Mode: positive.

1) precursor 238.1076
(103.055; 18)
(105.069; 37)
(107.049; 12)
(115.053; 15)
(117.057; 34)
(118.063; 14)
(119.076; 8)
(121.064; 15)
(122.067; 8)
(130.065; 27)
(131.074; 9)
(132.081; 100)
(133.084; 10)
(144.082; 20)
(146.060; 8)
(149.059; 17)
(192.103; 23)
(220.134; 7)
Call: Likely formula C12H15NO4 ([M+H]+, ion C12H16NO4+). Confidence 0.97. tR 0.9 min.
Ranked candidates for C12H15NO4 [M+H]+: 2-[(2-methoxyacetyl)amino]-3-phenylpropanoic acid, COCC(=O)NC(Cc1ccccc1)C(=O)O, p=0.30 | 2-(2-carboxyethylamino)-3-phenylpropanoic acid, O=C(O)CCNC(Cc1ccccc1)C(=O)O (in silico), p=0.05 | other, p=0.65
Peak assignments: 103.055 C8H7+ | 105.069 C8H9+ | 107.049 C7H7O+ | 115.053 C9H7+ | 117.057 C8H7N+• | 121.064 C8H9O+ | 130.065 C9H8N+ | 132.081 C9H10N+ | 144.082 C10H10N+ loss of C2H6O4 | 146.060 C9H8NO+ loss of C3H8O3 | 149.059 C9H9O2+ loss of C3H7NO2

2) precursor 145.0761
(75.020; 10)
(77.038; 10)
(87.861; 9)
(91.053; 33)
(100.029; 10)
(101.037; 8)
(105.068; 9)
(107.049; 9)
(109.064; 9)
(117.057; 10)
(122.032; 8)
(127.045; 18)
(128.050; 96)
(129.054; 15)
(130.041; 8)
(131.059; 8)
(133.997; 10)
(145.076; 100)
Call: Likely formula C9H8N2 ([M+H]+, ion C9H9N2+). Confidence 0.99. tR 2.7 min.
Ranked candidates for C9H8N2 [M+H]+: 8-Aminoquinoline, Nc1cccc2cccnc12, p=0.25 | 2-aminoquinoline, Nc1ccc2ccccc2n1, p=0.19 | 4-Aminoquinoline, Nc1ccnc2ccccc12, p=0.14 | 3-Aminoquinoline, Nc1cnc2ccccc2c1, p=0.09 | other, p=0.33
Peak assignments: 77.038 C6H5+ loss of C3H4N2 | 117.057 C8H7N+• | 128.050 C9H6N+ loss of NH3 | 145.076 precursor

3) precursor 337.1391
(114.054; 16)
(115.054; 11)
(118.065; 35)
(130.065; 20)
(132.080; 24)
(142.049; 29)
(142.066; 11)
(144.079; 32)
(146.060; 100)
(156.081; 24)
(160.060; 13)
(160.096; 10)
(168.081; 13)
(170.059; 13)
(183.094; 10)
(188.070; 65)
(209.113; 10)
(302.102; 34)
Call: Likely formula C16H20N2O6 ([M+H]+, ion C16H21N2O6+). Confidence 0.93. tR 1.0 min.
Peak assignments: 115.054 C9H7+ | 118.065 C8H8N+ | 130.065 C9H8N+ | 132.080 C9H10N+ | 142.049 C6H8NO3+ | 146.060 C9H8NO+ | 156.081 C11H10N+ | 160.060 C6H10NO4+ | 160.096 C7H14NO3+ | 168.081 C12H10N+ | 170.059 C11H8NO+ | 188.070 C11H10NO2+ | 302.102 C16H16NO5+ loss of H2O + NH3

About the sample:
Source: Mus musculus
MS platform: maXis
Study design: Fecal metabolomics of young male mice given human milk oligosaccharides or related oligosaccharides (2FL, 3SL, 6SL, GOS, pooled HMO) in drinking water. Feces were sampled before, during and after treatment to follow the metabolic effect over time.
Sample metadata: method: C18 reverse phase, positive ESI LC-MS/MS; treatment stage: Treatment; material: feces; time: day of treatment: d4; treatment: GOS in drinking water
